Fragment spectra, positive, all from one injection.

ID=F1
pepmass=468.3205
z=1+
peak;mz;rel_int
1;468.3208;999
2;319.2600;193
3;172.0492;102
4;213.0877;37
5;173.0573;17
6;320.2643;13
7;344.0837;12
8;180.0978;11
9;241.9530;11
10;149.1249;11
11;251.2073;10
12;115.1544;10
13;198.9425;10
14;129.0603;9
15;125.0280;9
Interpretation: Not annotated. Elutes at 493 s.

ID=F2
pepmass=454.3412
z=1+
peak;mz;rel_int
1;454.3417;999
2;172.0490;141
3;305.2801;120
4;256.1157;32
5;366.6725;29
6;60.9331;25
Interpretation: Not annotated. Elutes at 507 s.

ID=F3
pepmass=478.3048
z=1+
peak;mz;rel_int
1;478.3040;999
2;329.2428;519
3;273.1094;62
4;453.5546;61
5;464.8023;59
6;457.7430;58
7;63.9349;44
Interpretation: Not annotated. Elutes at 511 s.

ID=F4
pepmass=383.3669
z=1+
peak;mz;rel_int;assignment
1;383.3673;999;precursor
2;147.1167;691;C11H15+
3;161.1321;543;C12H17+
4;109.1012;442;C8H13+
5;135.1166;396;C10H15+
6;95.0855;364;C7H11+
7;81.0699;263;C6H9+
8;97.1010;243;C7H13+
9;133.1011;206;C10H13+
10;149.1323;195;C11H17+
11;107.0854;187;C8H11+
12;83.0857;175;C6H11+
13;203.1791;175;C15H23+
14;123.1169;162;C9H15+
15;121.1008;160;C9H13+
16;80.9478;156;
17;57.0703;153;C4H9+
18;175.1481;147;C13H19+
19;215.1798;147;C16H23+
20;71.0856;137;C5H11+
21;189.1644;132;C14H21+
22;69.0700;85;C5H9+
23;119.0854;84;C9H11+
24;201.1639;79;C15H21+
25;93.0700;67;C7H9+
26;137.1327;59;C10H17+
27;257.2266;58;C19H29+
28;243.2094;56;
29;287.2733;55;C21H35+
30;67.0546;55;C5H7+
31;111.1166;53;C8H15+
32;55.0546;52;C4H7+
33;105.0698;49;C8H9+
34;163.1474;47;C12H19+
35;85.1011;46;C6H13+
36;301.2866;44;
Interpretation: Composition C28H47+; not identified further. Class: Steroids and steroid derivatives. Elutes at 519 s.
Ranked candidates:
  Campesterol, CC(C)C(C)CCC(C)C1CCC2C3CC=C4CC(O)CCC4(C)C3CCC12C as [M+H-H2O]+, p=0.26
  6alpha-hydroxycampestanol, CC(C)C(C)CCC(C)C1CCC2C3CC(O)C4CC(O)CCC4(C)C3CCC12C as [M+H-2H2O]+, p=0.04
  other, p=0.70

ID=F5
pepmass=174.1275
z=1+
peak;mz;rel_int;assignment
1;174.1273;999;precursor
2;132.0805;198;C9H10N+
3;151.9407;55;
4;159.1035;39;C11H13N+•
5;76.9545;35;
6;109.0942;35;
7;126.0848;34;
8;151.1518;32;
Interpretation: Ion C12H16N+, likely [M+H]+ of C12H15N; structure open. Elutes at 544 s.

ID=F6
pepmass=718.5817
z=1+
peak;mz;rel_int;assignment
1;538.5184;999;C34H68NO3+
2;60.0448;466;C2H6NO+
3;282.2788;294;C18H36NO+
4;284.2942;244;C18H38NO+
5;266.2840;235;C18H36N+
6;556.5303;222;C34H70NO4+
7;300.2884;205;C18H38NO2+
8;264.2673;197;
9;520.5079;120;C34H66NO2+
10;411.8615;78;
11;67.0544;77;C5H7+
12;89.0596;72;
13;254.2842;71;C17H36N+
14;318.0410;68;
15;59.0493;63;C3H7O+
16;652.2643;61;
17;95.0859;59;C7H11+
18;272.2566;58;
19;215.8010;58;
20;83.0856;56;C6H11+
Interpretation: [M+H]+ of HexCer 34:0;O3, C40H79NO9. Elutes at 560 s.

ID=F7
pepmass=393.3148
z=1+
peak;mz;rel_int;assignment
1;393.3151;999;precursor
2;268.1826;732;C19H24O+•
3;69.0702;432;C5H9+
4;83.0856;100;C6H11+
5;269.1855;66;
6;253.1586;57;C18H21O+
7;253.0141;48;
8;152.8172;47;
9;187.9125;47;
10;74.9715;39;
Interpretation: Composition C28H41O+; not identified further. Class: Steroids and steroid derivatives. Elutes at 575 s.
Ranked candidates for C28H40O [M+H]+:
  CC(C)C(C)C=CC(C)C1CC=C2C3=C(CCC21C)C1(C)CCC(=O)C=C1CC3 (in silico), p=0.10
  other, p=0.90

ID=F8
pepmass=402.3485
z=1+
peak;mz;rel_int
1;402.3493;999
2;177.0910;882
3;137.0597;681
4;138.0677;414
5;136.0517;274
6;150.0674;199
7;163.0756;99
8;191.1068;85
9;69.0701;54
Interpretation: Not annotated. Elutes at 581 s.

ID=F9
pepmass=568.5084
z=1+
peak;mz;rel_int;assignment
1;264.2686;999;C18H34N+
2;282.2777;161;
3;265.2721;147;
4;82.0653;61;C5H8N+
5;267.9164;46;
6;267.1327;44;
Interpretation: Composition C38H66NO2+; not identified further. Class: Sphingolipids. Elutes at 593 s.

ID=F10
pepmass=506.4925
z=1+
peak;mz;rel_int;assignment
1;264.2685;999;C18H34N+
2;252.2686;115;C17H34N+
3;282.2793;115;C18H36NO+
4;265.2731;40;
Interpretation: Level 3: Cer 18:1;O2/15:0 | C33H65NO3 | [M+H-H2O]+. Elutes at 603 s.

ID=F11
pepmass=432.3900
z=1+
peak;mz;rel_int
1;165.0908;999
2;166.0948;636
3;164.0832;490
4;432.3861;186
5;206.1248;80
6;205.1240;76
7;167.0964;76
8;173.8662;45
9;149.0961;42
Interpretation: No confident match or formula. Elutes at 603 s.

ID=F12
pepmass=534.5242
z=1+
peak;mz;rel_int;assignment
1;292.2992;999;C20H38N+
2;264.2681;234;C18H34N+
3;280.2987;110;C19H38N+
4;310.3093;73;C20H40NO+
5;495.0103;54;
6;94.1262;53;
7;76.1080;53;
8;427.5226;52;
Interpretation: Composition C35H68NO2+; not identified further. Elutes at 643 s.

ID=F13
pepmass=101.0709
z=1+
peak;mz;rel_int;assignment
1;59.0609;999;C2H7N2+
2;60.0449;322;C2H6NO+
3;101.0710;109;precursor
4;84.0445;66;C4H6NO+
Interpretation: Composition C4H9N2O+; not identified further. Class: Carboxylic acids and derivatives. Elutes at 705 s.

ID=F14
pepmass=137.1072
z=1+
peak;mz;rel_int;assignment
1;137.1072;999;precursor
2;109.0761;145;C6H9N2+
3;95.0603;98;C5H7N2+
4;97.0760;45;C5H9N2+
5;96.0443;44;
6;96.0807;39;C6H10N+
7;119.0602;35;
8;97.0395;28;
9;110.0792;17;
10;96.0684;16;
11;110.0714;15;
12;108.0809;14;C7H10N+
13;121.0760;13;C7H9N2+
14;95.0853;13;C7H11+
15;111.0556;10;
16;110.0603;10;
17;122.0837;10;
18;56.0499;10;C3H6N+
19;120.0811;9;C8H10N+
20;82.0653;9;C5H8N+
21;120.0556;9;
22;96.0559;8;
23;69.0337;8;
24;86.9466;7;
25;58.9869;6;
Interpretation: Composition C8H13N2+; not identified further. Elutes at 705 s.
Ranked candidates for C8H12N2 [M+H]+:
  2-ethyl-3,5-dimethylpyrazine, CCc1ncc(C)nc1C, p=0.14
  2,3,5,6-Tetramethylpyrazine, Cc1nc(C)c(C)nc1C, p=0.06
  3-Ethyl-2,5-dimethylpyrazine, CCc1nc(C)cnc1C, p=0.06
  2-Isopropyl-5-methylpyrazine, Cc1cnc(C(C)C)cn1, p=0.04
  5-Ethyl-2,3-dimethylpyrazine, CCc1cnc(C)c(C)n1, p=0.03
  other, p=0.67

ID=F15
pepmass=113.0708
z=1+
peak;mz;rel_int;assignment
1;113.0709;999;precursor
2;69.0451;494;C3H5N2+
3;83.0606;204;C4H7N2+
4;59.0608;165;C2H7N2+
5;72.0811;123;
6;70.0655;43;C4H8N+
7;96.0809;40;
8;55.0547;39;C4H7+
9;71.0687;36;
10;71.0606;36;C3H7N2+
11;95.0602;32;C5H7N2+
12;60.0449;29;C2H6NO+
13;55.0184;24;C3H3O+
14;54.0343;24;C3H4N+
Interpretation: Ion C5H9N2O+, likely [M+H]+ of C5H8N2O; structure open. Elutes at 707 s.
Ranked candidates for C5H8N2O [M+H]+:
  OCCn1ccnc1, p=0.18
  other, p=0.82

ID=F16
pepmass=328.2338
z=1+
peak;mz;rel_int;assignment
1;99.0917;999;C5H11N2+
2;310.2235;685;C15H28N5O2+
3;72.0810;530;C4H10N+
4;328.2354;307;precursor
5;142.1234;245;C8H16NO+
6;141.1133;149;C6H13N4+
7;100.0758;146;C5H10NO+
8;268.2016;125;C14H26N3O2+
9;170.1180;68;C9H16NO2+
10;82.0652;68;C5H8N+
11;311.2258;57;
12;310.1912;50;
13;142.0970;42;C6H12N3O+
Interpretation: Ion C15H30N5O3+, likely [M+H]+ of C15H29N5O3; structure open. Elutes at 707 s.

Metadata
Organism or sample type: Homo sapiens
Mass spectrometer: Q Exactive
Study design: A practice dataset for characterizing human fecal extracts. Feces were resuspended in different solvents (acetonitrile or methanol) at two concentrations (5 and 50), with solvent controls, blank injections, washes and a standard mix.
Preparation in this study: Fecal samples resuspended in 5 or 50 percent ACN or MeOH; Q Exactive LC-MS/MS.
Run details: extract: 5% methanol; material: feces
Study: Fecal characterization test dataset
